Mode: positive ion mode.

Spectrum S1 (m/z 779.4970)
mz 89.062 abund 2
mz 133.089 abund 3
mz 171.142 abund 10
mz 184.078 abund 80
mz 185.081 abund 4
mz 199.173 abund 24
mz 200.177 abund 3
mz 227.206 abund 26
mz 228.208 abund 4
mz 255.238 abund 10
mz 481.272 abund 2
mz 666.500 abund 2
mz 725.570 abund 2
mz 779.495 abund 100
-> Ion formula C42H77KO8P+; adduct and structure open. This ion alone may not settle the call. Observed at 9.1 min.

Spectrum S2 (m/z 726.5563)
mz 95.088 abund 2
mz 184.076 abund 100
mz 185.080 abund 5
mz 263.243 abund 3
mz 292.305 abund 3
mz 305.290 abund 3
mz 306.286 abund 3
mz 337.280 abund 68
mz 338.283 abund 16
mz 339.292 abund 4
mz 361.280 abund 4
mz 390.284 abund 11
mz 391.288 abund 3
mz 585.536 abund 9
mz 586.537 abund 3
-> No annotation. Observed at 10.0 min.

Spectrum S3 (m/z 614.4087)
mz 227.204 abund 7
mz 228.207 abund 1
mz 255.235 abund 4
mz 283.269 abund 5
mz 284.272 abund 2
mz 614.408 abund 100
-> Unassigned. Observed at 11.0 min.

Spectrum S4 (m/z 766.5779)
mz 120.966 abund 3
mz 164.010 abund 11 <C4H7NO4P+>
mz 184.075 abund 100 <C12H10NO+>
mz 185.077 abund 6
mz 603.524 abund 3
mz 603.555 abund 3
mz 625.527 abund 8
mz 626.531 abund 3
mz 627.542 abund 3
mz 628.549 abund 3
mz 723.509 abund 5
mz 724.517 abund 3
mz 766.572 abund 11 <C44H81NO7P+ precursor>
-> [M+H]+ of PC O-36:5, C44H80NO7P (rule-based lipid annotation). Sum composition; the individual chains are not resolved. Observed at 11.9 min.

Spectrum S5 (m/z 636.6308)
mz 250.254 abund 16 <C17H32N+>
mz 251.255 abund 4
mz 252.266 abund 10
mz 264.209 abund 3
mz 264.270 abund 100 <C18H34N+>
mz 265.274 abund 20
mz 268.268 abund 2
mz 282.282 abund 20 <C18H36NO+>
mz 283.281 abund 4
mz 618.618 abund 10 <C41H80NO2+>
mz 619.625 abund 3
-> ceramide; Cer 18:1;O2/23:0; C41H81NO3; [M+H]+. Double-bond positions are not determined. Observed at 12.8 min.

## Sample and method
Source given for the study: food metagenome
Acquired on: maXis
Extract: ethanol
Method: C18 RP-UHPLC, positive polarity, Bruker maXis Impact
Data set: GFOP - Food - Plate5 meat
MassIVE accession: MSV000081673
